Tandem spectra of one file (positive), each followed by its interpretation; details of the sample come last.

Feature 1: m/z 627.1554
{303.0501, 36%} [C15H11O7+]
{304.0530, 6%}
{319.0450, 100%} [C15H11O8+]
{320.0489, 15%}
What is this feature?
C27H31O17+; most likely C27H30O17 as [M+H]+. No structure assigned. Likely class: Flavonoids. Confidence 0.96. Eluted at 3.6 min.

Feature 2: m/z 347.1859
{145.1020, 10%} [C11H13+]
{155.0856, 8%} [C12H11+]
{157.1008, 9%} [C12H13+]
{197.1321, 11%} [C15H17+]
{239.1788, 12%} [C18H23+]
{267.1751, 59%} [C19H23O+]
{268.1785, 10%}
{283.1700, 46%} [C19H23O2+]
{285.1848, 100%} [C19H25O2+]
{286.1888, 19%}
Identity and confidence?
The ion is C20H27O5+. Confidence 1.00. Eluted at 3.6 min.

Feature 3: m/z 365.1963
{145.1001, 11%}
{157.1009, 16%} [C12H13+]
{195.1166, 16%} [C15H15+]
{237.1638, 35%} [C18H21+]
{239.1789, 14%} [C18H23+]
{255.1743, 17%} [C18H23O+]
{265.1578, 15%} [C19H21O+]
{283.1699, 100%} [C19H23O2+]
{284.1738, 18%}
{285.1851, 39%} [C19H25O2+]
What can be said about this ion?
C20H29O6+; most likely C20H28O6 as [M+H]+. No structure assigned. Likely class: Prenol lipids. Confidence 0.98. Eluted at 3.6 min.

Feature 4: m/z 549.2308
{203.0524, 23%} [C6H12NaO6+]
{285.1840, 5%} [C19H25O2+]
{487.2319, 6%}
{503.1952, 9%}
{505.2400, 100%} [C25H38NaO9+]
{506.2445, 27%}
{507.2464, 6%}
{521.2057, 5%}
{549.2299, 27%} [precursor]
Which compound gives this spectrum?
C26H38NaO11+; most likely C26H38O11 as [M+Na]+. No structure assigned. Confidence 0.92. Eluted at 3.6 min.

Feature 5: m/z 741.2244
{287.0552, 100%} [C15H11O6+]
{288.0589, 15%}
{433.1134, 23%} [C21H21O10+]
{434.1174, 6%}
{521.2040, 5%}
{653.2496, 10%}
{671.2609, 10%}
What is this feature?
C33H40O19, seen as [M+H]+. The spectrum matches Kaempferol-3-O-robinoside-7-O-rhamnoside, CC1OC(OCC2OC(Oc3c(-c4ccc(O)cc4)oc4cc(OC5OC(C)C(O)C(O)C5O)cc(O)c4c3=O)C(O)C(O)C2O)C(O)C(O)C1O (MSI level 2). Stereochemistry is not determined. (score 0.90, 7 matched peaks). Eluted at 3.7 min.

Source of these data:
Source given for the study: food metagenome
Instrument: maXis
Preparation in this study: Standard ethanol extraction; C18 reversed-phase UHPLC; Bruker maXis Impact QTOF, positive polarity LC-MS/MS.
Material: adzuki bean
Extract: ethanol
Method: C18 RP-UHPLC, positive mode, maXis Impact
Dataset: GFOP - Food - Plate11 grain nut
Tags: Global FoodOmics, GFOP, food, grain, nut, metabolome
Repository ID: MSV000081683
